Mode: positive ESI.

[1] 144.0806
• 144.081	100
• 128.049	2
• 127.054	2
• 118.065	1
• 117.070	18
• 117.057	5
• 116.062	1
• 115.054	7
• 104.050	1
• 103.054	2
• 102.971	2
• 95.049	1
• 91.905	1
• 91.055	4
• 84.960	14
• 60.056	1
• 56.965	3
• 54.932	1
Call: Ion formula C10H10N+; adduct and structure open. Class: Indoles and derivatives. tR 6.1 min.
Fragment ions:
- 144.081 = C10H10N+ precursor
- 128.049 = C9H6N+ loss of CH4
- 127.054 = C10H7+ loss of NH3
- 118.065 = C8H8N+ loss of C2H2
- 117.070 = C9H9+ loss of HCN
- 117.057 = C8H7N+•
- 115.054 = C9H7+ loss of CH3N
- 104.050 = C7H6N+ loss of C3H4
- 103.054 = C8H7+ loss of C2H3N
- 91.055 = C7H7+ loss of C3H3N

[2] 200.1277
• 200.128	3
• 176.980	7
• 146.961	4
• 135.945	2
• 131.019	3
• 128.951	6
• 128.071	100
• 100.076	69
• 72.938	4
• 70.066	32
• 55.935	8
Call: C10H18NO3+; most likely C10H17NO3 as [M+H]+. No structure assigned. tR 4.7 min.
Fragment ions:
- 200.128 = C10H18NO3+ precursor
- 128.071 = C6H10NO2+ loss of C4H8O
- 100.076 = C5H10NO+
- 70.066 = C4H8N+

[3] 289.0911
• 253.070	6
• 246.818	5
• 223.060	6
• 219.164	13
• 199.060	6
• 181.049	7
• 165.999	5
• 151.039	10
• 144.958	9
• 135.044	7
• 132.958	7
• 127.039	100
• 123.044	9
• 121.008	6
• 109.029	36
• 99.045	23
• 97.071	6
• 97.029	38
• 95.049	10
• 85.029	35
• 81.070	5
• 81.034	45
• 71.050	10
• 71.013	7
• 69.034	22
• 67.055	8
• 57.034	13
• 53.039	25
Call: Ion formula C12H17O8+; adduct and structure open. tR 2.5 min.
Fragment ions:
- 223.060 = C11H11O5+ loss of CH6O3
- 199.060 = C9H11O5+ loss of C3H6O3
- 181.049 = C9H9O4+
- 151.039 = C8H7O3+
- 135.044 = C8H7O2+
- 127.039 = C6H7O3+
- 123.044 = C7H7O2+
- 109.029 = C6H5O2+
- 99.045 = C5H7O2+
- 97.029 = C5H5O2+
- 95.049 = C6H7O+
- 85.029 = C4H5O2+
- 81.070 = C6H9+
- 81.034 = C5H5O+
- 71.050 = C4H7O+
- 71.013 = C3H3O2+
- 69.034 = C4H5O+
- 67.055 = C5H7+
- 57.034 = C3H5O+
- 53.039 = C4H5+

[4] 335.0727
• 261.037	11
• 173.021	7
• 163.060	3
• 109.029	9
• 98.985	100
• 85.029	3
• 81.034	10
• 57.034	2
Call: C9H20O11P+; most likely C9H19O11P as [M+H]+. No structure assigned. Class: Glycerophospholipids. tR 2.4 min.
Fragment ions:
- 173.021 = C3H10O6P+
- 109.029 = C6H5O2+
- 98.985 = H4O4P+
- 81.034 = C5H5O+
Candidates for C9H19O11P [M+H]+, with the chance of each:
- 32% Glycerylphosphoinositol, O=P(O)(OCC(O)CO)OC1C(O)C(O)C(O)C(O)C1O
- 4% O=P(O)(OCC(O)CO)OC1OC(CO)C(O)C(O)C1O
- 3% O=P(O)(OC(CO)CO)OC1C(O)C(O)C(O)C(O)C1O (in silico)
- 61% not listed

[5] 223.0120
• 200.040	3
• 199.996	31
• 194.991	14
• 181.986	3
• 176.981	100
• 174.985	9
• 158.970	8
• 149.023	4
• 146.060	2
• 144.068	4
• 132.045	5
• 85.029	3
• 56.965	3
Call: No confident match or formula. tR 5.1 min.

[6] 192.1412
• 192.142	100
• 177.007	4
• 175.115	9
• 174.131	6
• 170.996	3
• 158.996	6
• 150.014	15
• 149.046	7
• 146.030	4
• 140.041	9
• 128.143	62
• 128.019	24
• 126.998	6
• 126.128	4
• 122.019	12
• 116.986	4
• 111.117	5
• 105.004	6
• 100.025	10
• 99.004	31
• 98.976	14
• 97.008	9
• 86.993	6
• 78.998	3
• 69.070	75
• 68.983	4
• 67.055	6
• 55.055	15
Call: C9H22NOS+; most likely C9H21NOS as [M+H]+. No structure assigned. tR 5.3 min.
Fragment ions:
- 192.142 = C9H22NOS+ precursor
- 175.115 = C9H19OS+ loss of NH3
- 174.131 = C9H20NS+ loss of H2O
- 128.143 = C8H18N+ loss of CH4OS
- 126.128 = C8H16N+ loss of CH6OS
- 111.117 = C8H15+ loss of CH7NOS
- 69.070 = C5H9+
- 67.055 = C5H7+
- 55.055 = C4H7+
Candidates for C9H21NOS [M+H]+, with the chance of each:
- 56% 8-aminooctyl-methyl-oxidosulfanium, C[S+]([O-])CCCCCCCCN
- 44% not listed

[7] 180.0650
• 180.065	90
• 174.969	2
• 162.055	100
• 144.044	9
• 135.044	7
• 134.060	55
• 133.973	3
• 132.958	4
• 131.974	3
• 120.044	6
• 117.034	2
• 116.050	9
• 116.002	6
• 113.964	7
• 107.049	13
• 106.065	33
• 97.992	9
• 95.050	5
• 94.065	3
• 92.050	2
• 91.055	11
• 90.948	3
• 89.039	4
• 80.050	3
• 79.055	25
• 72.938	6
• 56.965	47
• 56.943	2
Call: Ion formula C9H10NO3+; adduct and structure open. May be an in-source fragment. tR 5.2 min.
Fragment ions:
- 180.065 = C9H10NO3+ precursor
- 162.055 = C9H8NO2+ loss of H2O
- 144.044 = C9H6NO+ loss of 2 H2O
- 135.044 = C8H7O2+ loss of CH3NO
- 134.060 = C8H8NO+ loss of CH2O2
- 120.044 = C7H6NO+ loss of C2H4O2
- 116.050 = C8H6N+ loss of CH2O2 + H2O
- 107.049 = C7H7O+ loss of C2H3NO2
- 106.065 = C7H8N+ loss of C2H2O3
- 95.050 = C6H7O+ loss of C3H3NO2
- 91.055 = C7H7+ loss of C2H3NO3
- 79.055 = C6H7+

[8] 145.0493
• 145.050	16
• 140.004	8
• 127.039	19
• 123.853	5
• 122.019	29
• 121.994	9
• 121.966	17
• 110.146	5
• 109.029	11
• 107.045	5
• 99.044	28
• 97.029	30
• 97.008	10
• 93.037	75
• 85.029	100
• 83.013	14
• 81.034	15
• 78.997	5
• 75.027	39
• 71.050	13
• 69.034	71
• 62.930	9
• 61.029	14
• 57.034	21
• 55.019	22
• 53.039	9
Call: Ion formula C6H9O4+; adduct and structure open. tR 2.3 min.
Fragment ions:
- 145.050 = C6H9O4+ precursor
- 127.039 = C6H7O3+ loss of H2O
- 109.029 = C6H5O2+ loss of 2 H2O
- 99.044 = C5H7O2+ loss of CH2O2
- 97.029 = C5H5O2+ loss of CH4O2
- 85.029 = C4H5O2+ loss of C2H4O2
- 83.013 = C4H3O2+ loss of C2H6O2
- 81.034 = C5H5O+ loss of CH2O2 + H2O
- 71.050 = C4H7O+ loss of C2H2O3
- 69.034 = C4H5O+ loss of C2H4O3
- 61.029 = C2H5O2+ loss of C4H4O2
- 57.034 = C3H5O+ loss of C3H4O3
- 55.019 = C3H3O+ loss of C3H6O3
- 53.039 = C4H5+ loss of C2H4O4

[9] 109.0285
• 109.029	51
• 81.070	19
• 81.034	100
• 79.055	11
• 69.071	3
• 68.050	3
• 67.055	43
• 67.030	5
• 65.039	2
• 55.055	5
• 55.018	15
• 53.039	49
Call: Ion formula C6H5O2+; adduct and structure open. tR 2.6 min.
Fragment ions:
- 109.029 = C6H5O2+ precursor
- 81.034 = C5H5O+ loss of CO
- 55.018 = C3H3O+ loss of C3H2O
- 53.039 = C4H5+ loss of C2O2
Candidates, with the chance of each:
- 35% 5-Hydroxymethyl-2-furancarboxaldehyde, O=Cc1ccc(CO)o1 as [M+H-H2O]+
- 4% 1,4-benzoquinone, O=C1C=CC(=O)C=C1 as [M+H]+
- 61% not listed

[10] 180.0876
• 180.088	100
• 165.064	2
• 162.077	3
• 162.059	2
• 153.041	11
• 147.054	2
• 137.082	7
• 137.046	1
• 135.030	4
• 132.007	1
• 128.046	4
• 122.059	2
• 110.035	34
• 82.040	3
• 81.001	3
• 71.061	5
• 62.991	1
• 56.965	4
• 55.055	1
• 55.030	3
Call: C7H10N5O+; most likely C7H9N5O as [M+H]+. No structure assigned. Class: Imidazopyrimidines. tR 4.8 min.
Fragment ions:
- 180.088 = C7H10N5O+ precursor
- 162.077 = C7H8N5+ loss of H2O
- 137.082 = C6H9N4+ loss of HNCO
- 135.030 = C5H3N4O+ loss of C2H7N
- 110.035 = C4H4N3O+ loss of C3H6N2
- 82.040 = C3H4N3+ loss of C4H6N2O
- 71.061 = C3H7N2+
- 55.030 = C2H3N2+
Candidates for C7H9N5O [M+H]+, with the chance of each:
- 51% CN(C)c1nc2nc[nH]c2c(=O)[nH]1
- 49% not listed

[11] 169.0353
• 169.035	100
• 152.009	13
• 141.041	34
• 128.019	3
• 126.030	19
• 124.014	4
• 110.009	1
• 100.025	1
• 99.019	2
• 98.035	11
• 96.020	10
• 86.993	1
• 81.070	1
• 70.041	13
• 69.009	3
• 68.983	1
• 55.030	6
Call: Level 2: Uric acid | C5H4N4O3 | [M+H]+ | O=c1[nH]c(=O)c2[nH]c(=O)[nH]c2[nH]1. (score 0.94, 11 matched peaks). tR 4.7 min.
Fragment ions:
- 169.035 = C5H5N4O3+ precursor
- 141.041 = C4H5N4O2+ loss of CO
- 126.030 = C4H4N3O2+ loss of HNCO
- 124.014 = C4H2N3O2+ loss of CH3NO
- 99.019 = C3H3N2O2+ loss of C2H2N2O
- 98.035 = C3H4N3O+ loss of C2HNO2
- 96.020 = C3H2N3O+ loss of C2H3NO2
- 69.009 = C2HN2O+
- 55.030 = C2H3N2+

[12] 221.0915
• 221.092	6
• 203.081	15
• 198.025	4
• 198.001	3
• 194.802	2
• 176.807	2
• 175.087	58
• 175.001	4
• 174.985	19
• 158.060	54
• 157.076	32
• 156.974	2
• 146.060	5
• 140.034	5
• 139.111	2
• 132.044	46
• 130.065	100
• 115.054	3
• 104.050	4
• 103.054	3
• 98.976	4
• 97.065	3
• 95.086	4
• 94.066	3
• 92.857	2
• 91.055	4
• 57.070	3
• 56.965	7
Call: C11H13N2O3+; most likely C11H12N2O3 as [M+H]+. No structure assigned. tR 4.9 min.
Fragment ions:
- 221.092 = C11H13N2O3+ precursor
- 203.081 = C11H11N2O2+ loss of H2O
- 175.087 = C10H11N2O+ loss of CH2O2
- 158.060 = C10H8NO+ loss of CH5NO2
- 157.076 = C10H9N2+ loss of CH2O2 + H2O
- 146.060 = C9H8NO+ loss of C2H5NO2
- 140.034 = C6H6NO3+ loss of C5H7N
- 132.044 = C8H6NO+ loss of C3H7NO2
- 130.065 = C9H8N+ loss of C2H5NO3
- 91.055 = C7H7+
Candidates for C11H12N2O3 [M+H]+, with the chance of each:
- 39% Oxindolylalanine, NC(CC1C(=O)Nc2ccccc21)C(=O)O
- 5% 2-amino-3-(3-hydroxyindol-3-yl)propanoic acid, NC(CC1(O)C=Nc2ccccc21)C(=O)O
- 4% 2-(3-amino-2-oxo-3,4-dihydro-1H-quinolin-4-yl)acetic acid, NC1C(=O)Nc2ccccc2C1CC(=O)O
- 3% NC1CC2(O)C(O)c3ccccc3N2C1=O (in silico)
- 49% not listed

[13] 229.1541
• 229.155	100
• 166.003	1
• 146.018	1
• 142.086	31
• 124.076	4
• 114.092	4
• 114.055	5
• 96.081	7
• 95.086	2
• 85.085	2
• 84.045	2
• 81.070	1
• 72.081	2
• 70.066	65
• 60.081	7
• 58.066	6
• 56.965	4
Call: Ion formula C11H21N2O3+; adduct and structure open. Class: Carboxylic acids and derivatives. tR 4.7 min.
Fragment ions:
- 229.155 = C11H21N2O3+ precursor
- 142.086 = C7H12NO2+ loss of C4H9NO
- 124.076 = C7H10NO+
- 114.092 = C6H12NO+
- 114.055 = C5H8NO2+
- 96.081 = C6H10N+
- 70.066 = C4H8N+
- 60.081 = C3H10N+
- 58.066 = C3H8N+
Candidates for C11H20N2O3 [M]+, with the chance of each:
- 30% Tmap, CC(C(=O)N1CCCC1C(=O)[O-])[N+](C)(C)C
- 70% not listed

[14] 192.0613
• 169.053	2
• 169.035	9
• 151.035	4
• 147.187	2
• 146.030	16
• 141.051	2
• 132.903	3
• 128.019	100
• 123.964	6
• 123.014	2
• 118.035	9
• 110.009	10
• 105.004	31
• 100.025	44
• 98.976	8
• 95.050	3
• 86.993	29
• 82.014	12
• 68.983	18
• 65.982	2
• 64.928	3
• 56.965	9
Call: Not annotated. tR 4.9 min.

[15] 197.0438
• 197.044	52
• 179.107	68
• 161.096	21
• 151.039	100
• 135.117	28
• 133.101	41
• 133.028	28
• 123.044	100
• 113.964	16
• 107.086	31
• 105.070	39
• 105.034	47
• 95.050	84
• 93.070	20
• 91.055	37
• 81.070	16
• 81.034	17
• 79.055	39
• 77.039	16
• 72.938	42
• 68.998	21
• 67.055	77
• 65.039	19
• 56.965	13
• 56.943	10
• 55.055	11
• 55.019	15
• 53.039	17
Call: Ion formula C9H9O5+; adduct and structure open. tR 5.6 min.
Fragment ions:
- 197.044 = C9H9O5+ precursor
- 151.039 = C8H7O3+ loss of CH2O2
- 133.028 = C8H5O2+ loss of CH2O2 + H2O
- 123.044 = C7H7O2+ loss of C2H2O3
- 105.034 = C7H5O+ loss of C2H4O4
- 95.050 = C6H7O+
- 91.055 = C7H7+
- 81.070 = C6H9+
- 81.034 = C5H5O+
- 79.055 = C6H7+
- 77.039 = C6H5+
- 68.998 = C3HO2+
- 67.055 = C5H7+
- 65.039 = C5H5+
- 55.019 = C3H3O+
- 53.039 = C4H5+

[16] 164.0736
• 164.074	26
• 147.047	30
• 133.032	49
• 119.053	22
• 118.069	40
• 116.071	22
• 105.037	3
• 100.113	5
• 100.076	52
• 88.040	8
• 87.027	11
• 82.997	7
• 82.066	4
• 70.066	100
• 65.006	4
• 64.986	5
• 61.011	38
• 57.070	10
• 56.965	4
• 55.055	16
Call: Ion formula C6H14NO2S+; adduct and structure open. Class: Carboxylic acids and derivatives. tR 4.6 min.
Fragment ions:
- 164.074 = C6H14NO2S+ precursor
- 147.047 = C6H11O2S+ loss of NH3
- 133.032 = C5H9O2S+ loss of CH5N
- 119.053 = C5H11OS+ loss of CH3NO
- 118.069 = C5H12NS+ loss of CH2O2
- 116.071 = C5H10NO2+ loss of CH4S
- 100.113 = C6H14N+ loss of O2S
- 100.076 = C5H10NO+ loss of CH4OS
- 88.040 = C3H6NO2+ loss of C3H8S
- 87.027 = C4H7S+ loss of C2H7NO2
- 82.066 = C5H8N+ loss of CH6O2S
- 70.066 = C4H8N+ loss of C2H6O2S
- 61.011 = C2H5S+
- 57.070 = C4H9+
- 55.055 = C4H7+

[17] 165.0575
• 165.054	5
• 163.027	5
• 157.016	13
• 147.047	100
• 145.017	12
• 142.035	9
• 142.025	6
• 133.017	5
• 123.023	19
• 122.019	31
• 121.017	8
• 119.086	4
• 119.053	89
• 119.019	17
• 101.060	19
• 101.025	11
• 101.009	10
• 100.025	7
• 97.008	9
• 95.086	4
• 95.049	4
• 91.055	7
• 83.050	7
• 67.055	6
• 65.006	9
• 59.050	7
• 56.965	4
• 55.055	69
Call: C6H13O3S+; most likely C6H12O3S as [M+H]+. No structure assigned. tR 5.2 min.
Fragment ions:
- 147.047 = C6H11O2S+ loss of H2O
- 119.053 = C5H11OS+ loss of CH2O2
- 101.060 = C5H9O2+ loss of CH4OS
- 95.049 = C6H7O+ loss of H6O2S
- 83.050 = C5H7O+ loss of CH6O2S
- 67.055 = C5H7+ loss of CH6O3S
- 65.006 = CH5OS+
- 59.050 = C3H7O+
- 55.055 = C4H7+

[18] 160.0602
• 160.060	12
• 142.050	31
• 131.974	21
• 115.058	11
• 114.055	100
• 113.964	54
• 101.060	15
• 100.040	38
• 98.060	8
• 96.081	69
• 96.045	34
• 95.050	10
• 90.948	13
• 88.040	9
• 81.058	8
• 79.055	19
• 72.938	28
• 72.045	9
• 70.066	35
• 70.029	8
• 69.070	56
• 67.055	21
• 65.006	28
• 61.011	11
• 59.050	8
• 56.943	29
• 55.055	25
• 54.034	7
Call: Ion formula C6H10NO4+; adduct and structure open. tR 4.8 min.
Fragment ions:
- 160.060 = C6H10NO4+ precursor
- 142.050 = C6H8NO3+ loss of H2O
- 114.055 = C5H8NO2+ loss of CH2O2
- 101.060 = C5H9O2+ loss of CHNO2
- 100.040 = C4H6NO2+ loss of C2H4O2
- 98.060 = C5H8NO+ loss of CH2O3
- 96.045 = C5H6NO+ loss of CH2O2 + H2O
- 88.040 = C3H6NO2+ loss of C3H4O2
- 72.045 = C3H6NO+ loss of C3H4O3
- 70.066 = C4H8N+ loss of C2H2O4
- 70.029 = C3H4NO+ loss of C3H6O3
- 69.070 = C5H9+ loss of CHNO4
- 67.055 = C5H7+ loss of CH3NO4
- 59.050 = C3H7O+
- 55.055 = C4H7+
- 54.034 = C3H4N+

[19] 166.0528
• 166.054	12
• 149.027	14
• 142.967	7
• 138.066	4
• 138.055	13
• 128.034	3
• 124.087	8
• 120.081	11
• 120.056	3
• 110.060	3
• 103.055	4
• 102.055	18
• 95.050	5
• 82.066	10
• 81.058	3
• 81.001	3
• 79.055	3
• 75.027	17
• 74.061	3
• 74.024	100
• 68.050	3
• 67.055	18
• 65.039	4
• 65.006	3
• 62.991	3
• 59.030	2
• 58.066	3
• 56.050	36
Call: Formula C5H11NO3S, ion [M+H]+. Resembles Methionine sulfoxide (CS(=O)CCC(N)C(=O)O) but not peak for peak; possibly an isomer. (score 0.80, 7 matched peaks). tR 2.3 min.
Fragment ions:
- 166.054 = C5H12NO3S+ precursor
- 149.027 = C5H9O3S+ loss of NH3
- 102.055 = C4H8NO2+ loss of CH4OS
- 74.061 = C3H8NO+ loss of C2H4O2S
- 74.024 = C2H4NO2+ loss of C3H8OS
- 56.050 = C3H6N+

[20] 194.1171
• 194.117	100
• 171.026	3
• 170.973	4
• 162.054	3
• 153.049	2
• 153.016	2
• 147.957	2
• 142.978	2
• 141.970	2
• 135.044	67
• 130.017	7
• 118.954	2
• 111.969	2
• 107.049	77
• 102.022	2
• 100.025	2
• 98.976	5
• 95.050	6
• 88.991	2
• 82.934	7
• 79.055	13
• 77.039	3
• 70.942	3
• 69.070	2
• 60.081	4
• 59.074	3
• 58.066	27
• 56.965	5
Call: Ion formula C11H16NO2+; adduct and structure open. tR 5.0 min.
Fragment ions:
- 194.117 = C11H16NO2+ precursor
- 135.044 = C8H7O2+ loss of C3H9N
- 107.049 = C7H7O+ loss of C4H9NO
- 95.050 = C6H7O+ loss of C5H9NO
- 79.055 = C6H7+
- 60.081 = C3H10N+
- 58.066 = C3H8N+
Candidates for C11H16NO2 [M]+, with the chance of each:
- 19% (4-carboxyphenyl)methyl-trimethylazanium, C[N+](C)(C)Cc1ccc(C(=O)O)cc1
- 5% C[N+](C)(C)CC(=O)c1ccc(O)cc1 (in silico)
- 76% not listed

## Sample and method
Source: Arabidopsis thaliana
Mass spectrometer: Q Exactive
Sample: time: 6 h after wounding; genotype: sulfotransferase 2a mutant; treatment: wounding; material: leaves; extract: methanol-water (1:1); method: C18 reverse phase, positive ESI, Q Exactive; setting: far-red enriched light
Project: Athaliana WT mutant 0-6h positive mode
